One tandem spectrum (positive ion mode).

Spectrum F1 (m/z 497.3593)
strong (>30%): 426.3207 425.3163 [C27H41N2O2+] 150.0916 [C9H12NO+]
medium (5-30%): 479.3468 [C27H47N2O5+] 427.3216 330.2801 [C22H36NO+] 175.1488 [C13H19+]
weak (<5%): 347.3069 [C22H39N2O+] 331.2836 151.0932
Best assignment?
Ion formula probably C27H49N2O6+. (p = 0.54). Retention time: 5.6 min.

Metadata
Source given for the study: food metagenome
Instrument: maXis
Food category: food_source_plant
Extract: ethanol-water (19:1)
Method: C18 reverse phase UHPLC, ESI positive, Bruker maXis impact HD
Material: Grain_mixture_only_brewing
Setting: solid material, frozen
Title: GFOP - Food - Beverage - Data set 1
